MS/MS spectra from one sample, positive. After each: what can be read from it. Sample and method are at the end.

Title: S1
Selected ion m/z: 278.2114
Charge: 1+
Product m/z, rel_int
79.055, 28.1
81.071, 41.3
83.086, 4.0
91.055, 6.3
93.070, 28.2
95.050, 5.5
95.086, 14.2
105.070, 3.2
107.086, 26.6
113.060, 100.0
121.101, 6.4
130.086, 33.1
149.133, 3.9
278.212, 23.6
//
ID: The ion is C17H28NO2+. (p = 0.99). Observed at 503 s.
Peak assignments: 278.212 C17H28NO2+ (precursor); 130.086 C6H12NO2+; 113.060 C6H9O2+; 107.086 C8H11+; 95.086 C7H11+; 95.050 C6H7O+; 93.070 C7H9+; 91.055 C7H7+; 83.086 C6H11+; 81.071 C6H9+; 79.055 C6H7+

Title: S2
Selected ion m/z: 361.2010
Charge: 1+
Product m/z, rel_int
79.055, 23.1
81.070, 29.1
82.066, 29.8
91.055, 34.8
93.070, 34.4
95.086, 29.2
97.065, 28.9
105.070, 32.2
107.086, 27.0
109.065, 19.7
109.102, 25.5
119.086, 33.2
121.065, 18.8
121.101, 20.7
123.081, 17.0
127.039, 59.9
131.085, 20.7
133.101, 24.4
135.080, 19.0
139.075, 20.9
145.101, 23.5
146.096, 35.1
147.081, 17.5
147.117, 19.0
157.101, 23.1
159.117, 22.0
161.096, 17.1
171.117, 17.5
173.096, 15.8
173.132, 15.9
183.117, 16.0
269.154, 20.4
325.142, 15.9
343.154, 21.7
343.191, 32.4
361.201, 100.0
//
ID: The ion is C21H29O5+. (p = 1.00). Observed at 511 s.
Peak assignments: 361.201 C21H29O5+ (precursor); 343.191 C21H27O4+; 269.154 C18H21O2+; 183.117 C14H15+; 173.096 C12H13O+; 171.117 C13H15+; 161.096 C11H13O+; 159.117 C12H15+; 147.117 C11H15+; 147.081 C10H11O+; 139.075 C8H11O2+; 135.080 C9H11O+; 131.085 C10H11+; 127.039 C6H7O3+; 123.081 C8H11O+; 121.065 C8H9O+; 119.086 C9H11+; 109.102 C8H13+; 109.065 C7H9O+; 107.086 C8H11+; 105.070 C8H9+; 97.065 C6H9O+; 95.086 C7H11+; 93.070 C7H9+; 91.055 C7H7+; 81.070 C6H9+; 79.055 C6H7+

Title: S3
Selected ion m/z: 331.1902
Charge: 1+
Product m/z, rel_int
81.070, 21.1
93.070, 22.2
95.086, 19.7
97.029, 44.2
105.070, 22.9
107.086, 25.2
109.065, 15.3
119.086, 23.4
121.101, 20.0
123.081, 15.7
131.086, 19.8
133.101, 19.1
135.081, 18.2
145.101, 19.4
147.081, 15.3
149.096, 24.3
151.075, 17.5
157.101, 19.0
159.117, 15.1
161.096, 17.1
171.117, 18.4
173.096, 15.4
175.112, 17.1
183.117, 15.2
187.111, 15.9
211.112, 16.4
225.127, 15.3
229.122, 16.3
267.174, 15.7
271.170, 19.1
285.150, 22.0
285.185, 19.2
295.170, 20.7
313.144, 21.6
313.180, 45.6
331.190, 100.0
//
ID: The ion is C20H27O4+. (p = 1.00). Observed at 513 s.
Peak assignments: 331.190 C20H27O4+ (precursor); 313.180 C20H25O3+; 295.170 C20H23O2+; 285.185 C19H25O2+; 285.150 C18H21O3+; 271.170 C18H23O2+; 229.122 C15H17O2+; 225.127 C16H17O+; 211.112 C15H15O+; 187.111 C13H15O+; 183.117 C14H15+; 175.112 C12H15O+; 173.096 C12H13O+; 171.117 C13H15+; 161.096 C11H13O+; 159.117 C12H15+; 151.075 C9H11O2+; 149.096 C10H13O+; 147.081 C10H11O+; 135.081 C9H11O+; 131.086 C10H11+; 123.081 C8H11O+; 119.086 C9H11+; 109.065 C7H9O+; 107.086 C8H11+; 105.070 C8H9+; 97.029 C5H5O2+; 95.086 C7H11+; 93.070 C7H9+; 81.070 C6H9+

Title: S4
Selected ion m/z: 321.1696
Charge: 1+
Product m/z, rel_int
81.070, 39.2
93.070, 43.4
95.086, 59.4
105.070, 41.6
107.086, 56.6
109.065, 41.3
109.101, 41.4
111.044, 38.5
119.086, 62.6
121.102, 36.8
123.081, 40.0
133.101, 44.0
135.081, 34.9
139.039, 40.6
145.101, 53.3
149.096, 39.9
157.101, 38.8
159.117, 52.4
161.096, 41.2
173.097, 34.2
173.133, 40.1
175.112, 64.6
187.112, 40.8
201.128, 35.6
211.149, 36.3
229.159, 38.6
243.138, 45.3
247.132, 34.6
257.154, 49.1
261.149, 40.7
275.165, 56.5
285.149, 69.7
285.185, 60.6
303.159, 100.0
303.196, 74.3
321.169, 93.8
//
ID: The ion is C18H25O5+. (p = 0.98). Observed at 512 s.
Peak assignments: 321.169 C18H25O5+ (precursor); 303.159 C18H23O4+; 285.149 C18H21O3+; 275.165 C17H23O3+; 261.149 C16H21O3+; 257.154 C17H21O2+; 243.138 C16H19O2+; 229.159 C16H21O+; 211.149 C16H19+; 201.128 C14H17O+; 187.112 C13H15O+; 175.112 C12H15O+; 173.133 C13H17+; 173.097 C12H13O+; 161.096 C11H13O+; 159.117 C12H15+; 149.096 C10H13O+; 139.039 C7H7O3+; 135.081 C9H11O+; 123.081 C8H11O+; 119.086 C9H11+; 111.044 C6H7O2+; 109.101 C8H13+; 109.065 C7H9O+; 107.086 C8H11+; 105.070 C8H9+; 95.086 C7H11+; 93.070 C7H9+; 81.070 C6H9+

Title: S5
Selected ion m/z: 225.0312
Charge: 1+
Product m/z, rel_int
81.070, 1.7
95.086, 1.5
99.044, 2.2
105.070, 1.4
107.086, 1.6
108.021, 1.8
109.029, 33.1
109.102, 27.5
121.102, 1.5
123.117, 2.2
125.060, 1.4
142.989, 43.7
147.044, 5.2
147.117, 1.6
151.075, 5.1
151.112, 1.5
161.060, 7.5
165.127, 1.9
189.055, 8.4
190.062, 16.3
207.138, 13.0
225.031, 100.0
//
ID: Ion C11H10ClO3+, likely [M+H]+ of C11H9ClO3; structure open. (p = 0.95). Observed at 503 s.
Peak assignments: 225.031 C11H10ClO3+ (precursor); 190.062 C11H10O3+•; 189.055 C11H9O3+; 161.060 C10H9O2+; 147.044 C9H7O2+; 142.989 C6H4ClO2+; 109.029 C6H5O2+; 99.044 C5H7O2+

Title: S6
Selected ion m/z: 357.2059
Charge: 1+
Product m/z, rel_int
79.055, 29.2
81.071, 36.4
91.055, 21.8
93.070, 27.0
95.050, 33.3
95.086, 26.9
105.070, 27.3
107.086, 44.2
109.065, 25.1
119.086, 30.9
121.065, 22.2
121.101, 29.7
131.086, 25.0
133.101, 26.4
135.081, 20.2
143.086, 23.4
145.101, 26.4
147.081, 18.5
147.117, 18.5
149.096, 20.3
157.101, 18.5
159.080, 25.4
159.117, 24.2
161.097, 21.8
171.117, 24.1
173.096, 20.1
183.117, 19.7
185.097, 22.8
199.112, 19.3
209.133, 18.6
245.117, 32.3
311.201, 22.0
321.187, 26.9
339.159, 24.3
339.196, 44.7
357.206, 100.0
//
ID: The ion is C22H29O4+. (p = 0.99). Observed at 506 s.
Peak assignments: 357.206 C22H29O4+ (precursor); 339.196 C22H27O3+; 311.201 C21H27O2+; 209.133 C16H17+; 199.112 C14H15O+; 185.097 C13H13O+; 183.117 C14H15+; 173.096 C12H13O+; 171.117 C13H15+; 161.097 C11H13O+; 159.117 C12H15+; 159.080 C11H11O+; 149.096 C10H13O+; 147.117 C11H15+; 147.081 C10H11O+; 143.086 C11H11+; 135.081 C9H11O+; 131.086 C10H11+; 121.065 C8H9O+; 119.086 C9H11+; 109.065 C7H9O+; 107.086 C8H11+; 105.070 C8H9+; 95.086 C7H11+; 95.050 C6H7O+; 93.070 C7H9+; 91.055 C7H7+; 81.071 C6H9+; 79.055 C6H7+

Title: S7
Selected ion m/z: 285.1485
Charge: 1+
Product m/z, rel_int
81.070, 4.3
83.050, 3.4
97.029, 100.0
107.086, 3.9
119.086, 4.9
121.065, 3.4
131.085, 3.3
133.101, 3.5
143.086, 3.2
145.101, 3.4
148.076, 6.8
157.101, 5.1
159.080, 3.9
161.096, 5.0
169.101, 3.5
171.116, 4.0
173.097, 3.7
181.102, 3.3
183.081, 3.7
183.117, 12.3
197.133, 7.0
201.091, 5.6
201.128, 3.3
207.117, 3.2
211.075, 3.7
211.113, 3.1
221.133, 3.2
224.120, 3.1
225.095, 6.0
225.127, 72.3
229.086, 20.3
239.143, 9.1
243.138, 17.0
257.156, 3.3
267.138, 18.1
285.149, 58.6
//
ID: The ion is C18H21O3+. (p = 1.00). Observed at 512 s.
Peak assignments: 285.149 C18H21O3+ (precursor); 267.138 C18H19O2+; 243.138 C16H19O2+; 239.143 C17H19O+; 229.086 C14H13O3+; 225.127 C16H17O+; 201.091 C13H13O2+; 197.133 C15H17+; 183.117 C14H15+; 171.116 C13H15+; 161.096 C11H13O+; 119.086 C9H11+; 97.029 C5H5O2+; 81.070 C6H9+

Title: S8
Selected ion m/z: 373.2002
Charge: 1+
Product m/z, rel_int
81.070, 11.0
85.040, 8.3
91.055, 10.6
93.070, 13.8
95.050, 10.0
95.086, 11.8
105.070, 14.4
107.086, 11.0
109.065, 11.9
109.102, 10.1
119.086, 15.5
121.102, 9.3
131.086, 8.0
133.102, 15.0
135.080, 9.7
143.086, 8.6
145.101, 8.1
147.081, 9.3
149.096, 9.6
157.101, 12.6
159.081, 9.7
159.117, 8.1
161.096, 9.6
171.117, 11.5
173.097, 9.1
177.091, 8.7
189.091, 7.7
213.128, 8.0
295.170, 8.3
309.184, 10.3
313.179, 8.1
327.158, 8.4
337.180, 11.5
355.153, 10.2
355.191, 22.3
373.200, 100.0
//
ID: The ion is C22H29O5+. (p = 1.00). Observed at 511 s.
Peak assignments: 373.200 C22H29O5+ (precursor); 355.191 C22H27O4+; 337.180 C22H25O3+; 295.170 C20H23O2+; 213.128 C15H17O+; 189.091 C12H13O2+; 177.091 C11H13O2+; 173.097 C12H13O+; 171.117 C13H15+; 161.096 C11H13O+; 159.117 C12H15+; 159.081 C11H11O+; 149.096 C10H13O+; 147.081 C10H11O+; 143.086 C11H11+; 135.080 C9H11O+; 131.086 C10H11+; 119.086 C9H11+; 109.102 C8H13+; 109.065 C7H9O+; 107.086 C8H11+; 105.070 C8H9+; 95.086 C7H11+; 95.050 C6H7O+; 93.070 C7H9+; 91.055 C7H7+; 81.070 C6H9+

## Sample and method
Source given for the study: environmental samples
Mass spectrometer: Q Exactive
Preparation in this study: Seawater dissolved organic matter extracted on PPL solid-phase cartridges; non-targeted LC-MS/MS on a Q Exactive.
Extract: PPL solid-phase extraction
Material: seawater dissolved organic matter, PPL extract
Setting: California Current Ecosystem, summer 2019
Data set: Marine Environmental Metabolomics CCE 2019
